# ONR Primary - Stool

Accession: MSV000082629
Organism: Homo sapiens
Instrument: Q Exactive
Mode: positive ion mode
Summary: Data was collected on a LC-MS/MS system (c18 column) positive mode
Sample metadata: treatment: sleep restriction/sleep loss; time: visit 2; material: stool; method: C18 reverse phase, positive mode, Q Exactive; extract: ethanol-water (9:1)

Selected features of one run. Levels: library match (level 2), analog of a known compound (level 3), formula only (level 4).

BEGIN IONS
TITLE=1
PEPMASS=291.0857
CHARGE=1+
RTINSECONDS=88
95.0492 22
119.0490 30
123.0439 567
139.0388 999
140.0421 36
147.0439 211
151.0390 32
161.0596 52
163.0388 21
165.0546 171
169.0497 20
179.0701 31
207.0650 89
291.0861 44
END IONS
Neutral formula C15H14O6 ([M+H]+); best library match epicatechin, SMILES Oc1cc(O)c2c(c1)OC(c1ccc(O)c(O)c1)C(O)C2. The spectrum does not separate it from 3`,4,4`,5,7-Pentahydroxyflavan (Oc1cc(O)c2c(c1)OC(c1ccc(O)c(O)c1)CC2O). Belongs to Phenylpropanoids and polyketides > Flavonoids.
Assigned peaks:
- 95.0492 C6H7O+
- 119.0490 C8H7O+
- 123.0439 C7H7O2+
- 139.0388 C7H7O3+
- 147.0439 C9H7O2+
- 151.0390 C8H7O3+
- 161.0596 C10H9O2+
- 163.0388 C9H7O3+
- 165.0546 C9H9O3+
- 169.0497 C8H9O4+
- 179.0701 C10H11O3+
- 207.0650 C11H11O4+ loss of C4H4O2
- 291.0861 precursor

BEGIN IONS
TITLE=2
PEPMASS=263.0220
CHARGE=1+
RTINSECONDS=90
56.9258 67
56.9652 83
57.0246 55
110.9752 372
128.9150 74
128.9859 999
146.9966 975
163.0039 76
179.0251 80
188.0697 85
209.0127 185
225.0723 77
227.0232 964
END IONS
Unknown.

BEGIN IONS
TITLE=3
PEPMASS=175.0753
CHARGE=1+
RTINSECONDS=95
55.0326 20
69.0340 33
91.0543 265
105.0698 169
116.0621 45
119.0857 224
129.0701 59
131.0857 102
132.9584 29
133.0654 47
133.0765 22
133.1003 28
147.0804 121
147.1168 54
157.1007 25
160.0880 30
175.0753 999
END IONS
Ion formula C11H11O2+; adduct and structure open. Likely class: Coumarins and derivatives. Confidence 1.00.
Assigned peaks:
- 69.0340 C4H5O+
- 91.0543 C7H7+ loss of C4H4O2
- 105.0698 C8H9+ loss of C3H2O2
- 116.0621 C9H8+•
- 119.0857 C9H11+ loss of C2O2
- 129.0701 C10H9+ loss of CH2O2
- 131.0857 C10H11+ loss of CO2
- 133.0654 C9H9O+ loss of C2H2O
- 147.0804 C10H11O+ loss of CO
- 175.0753 precursor

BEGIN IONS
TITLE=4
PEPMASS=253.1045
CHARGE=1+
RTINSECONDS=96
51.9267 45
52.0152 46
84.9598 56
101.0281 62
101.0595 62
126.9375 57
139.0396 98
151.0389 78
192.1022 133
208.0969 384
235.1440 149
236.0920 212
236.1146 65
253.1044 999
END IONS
Unknown.

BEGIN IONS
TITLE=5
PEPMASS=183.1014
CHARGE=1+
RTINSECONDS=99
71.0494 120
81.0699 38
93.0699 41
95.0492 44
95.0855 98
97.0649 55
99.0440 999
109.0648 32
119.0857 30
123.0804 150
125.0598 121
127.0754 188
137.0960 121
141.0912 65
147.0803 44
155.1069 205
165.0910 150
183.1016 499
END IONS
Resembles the [M+H]+ spectrum of 4-Hydroxy-6-methyl-2-pyrone (Cc1cc(O)cc(=O)o1, m/z 127.0390); the precursor differs by +C4H8. (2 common, 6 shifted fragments) That gives C10H14O3 ([M+H]+). The scaffold is a hypothesis.
Assigned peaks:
- 71.0494 C4H7O+
- 99.0440 C5H7O2+ loss of C5H8O
- 123.0804 C8H11O+ loss of C2H4O2
- 125.0598 C7H9O2+ loss of C3H6O
- 137.0960 C9H13O+ loss of CH2O2
- 141.0912 C8H13O2+ loss of C2H2O
- 155.1069 C9H15O2+ loss of CO
- 165.0910 C10H13O2+ loss of H2O
- 183.1016 precursor
